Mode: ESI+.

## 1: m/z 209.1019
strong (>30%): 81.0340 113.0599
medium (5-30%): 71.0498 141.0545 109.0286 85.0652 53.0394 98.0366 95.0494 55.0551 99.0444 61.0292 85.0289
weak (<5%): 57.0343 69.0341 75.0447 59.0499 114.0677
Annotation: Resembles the [M+H]+ spectrum of Quebrachitol (COC1C(O)C(O)C(O)C(O)C1O, m/z 195.0863); the precursor differs by +CH2. Ion C8H17O6+, neutral C8H16O6. Treat the relationship as a lead only. CE 27.5.
Assigned peaks: m/z 53.0394 C4H5+; m/z 69.0341 C4H5O+; m/z 71.0498 C4H7O+; m/z 81.0340 C5H5O+; m/z 85.0289 C4H5O2+; m/z 85.0652 C5H9O+; m/z 95.0494 C6H7O+; m/z 99.0444 C5H7O2+; m/z 109.0286 C6H5O2+; m/z 113.0599 C6H9O2+ (loss of C2H8O4); m/z 141.0545 C7H9O3+ (loss of CH8O3)

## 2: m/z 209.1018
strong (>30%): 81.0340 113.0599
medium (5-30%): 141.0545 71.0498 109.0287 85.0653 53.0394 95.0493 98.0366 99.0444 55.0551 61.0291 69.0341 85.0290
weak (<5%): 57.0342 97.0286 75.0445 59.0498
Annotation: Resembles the [M+H]+ spectrum of Quebrachitol (COC1C(O)C(O)C(O)C(O)C1O, m/z 195.0863); the precursor differs by +CH2. So [M+H]+ of C8H16O6. Suggests one more CH2 (methylated form or homolog). The scaffold is a hypothesis. CE 27.5.
Assigned peaks: m/z 53.0394 C4H5+; m/z 71.0498 C4H7O+; m/z 81.0340 C5H5O+; m/z 85.0653 C5H9O+; m/z 95.0493 C6H7O+; m/z 97.0286 C5H5O2+; m/z 99.0444 C5H7O2+; m/z 109.0287 C6H5O2+; m/z 113.0599 C6H9O2+ (loss of C2H8O4); m/z 141.0545 C7H9O3+ (loss of CH8O3)

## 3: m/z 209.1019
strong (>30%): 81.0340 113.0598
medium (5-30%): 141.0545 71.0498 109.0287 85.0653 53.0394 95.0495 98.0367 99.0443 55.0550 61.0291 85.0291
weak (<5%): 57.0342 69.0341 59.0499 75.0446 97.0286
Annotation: C8H17O6+; most likely C8H16O6 as [M+H]+. No structure assigned. CE 27.5.
Assigned peaks: m/z 53.0394 C4H5+; m/z 55.0550 C4H7+; m/z 57.0342 C3H5O+; m/z 61.0291 C2H5O2+; m/z 69.0341 C4H5O+; m/z 71.0498 C4H7O+; m/z 81.0340 C5H5O+; m/z 85.0291 C4H5O2+; m/z 85.0653 C5H9O+; m/z 95.0495 C6H7O+; m/z 99.0443 C5H7O2+; m/z 109.0287 C6H5O2+; m/z 113.0598 C6H9O2+ (loss of C2H8O4); m/z 141.0545 C7H9O3+ (loss of CH8O3)
Ranked candidates for C8H16O6 [M+H]+: Pinpollitol, COC1C(O)C(O)C(OC)C(O)C1O 0.10; Viscumitol, COC1C(O)C(O)C(O)C(O)C1OC 0.05; Dambonitol, COC1C(O)C(O)C(O)C(OC)C1O 0.04; other 0.81

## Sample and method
Species named by the depositors: Crataegus pinnatifida
Instrument: Q Exactive
Data set: Reference metabolome of Crataegus pinnatifida, several tissues, redundant spectra removed
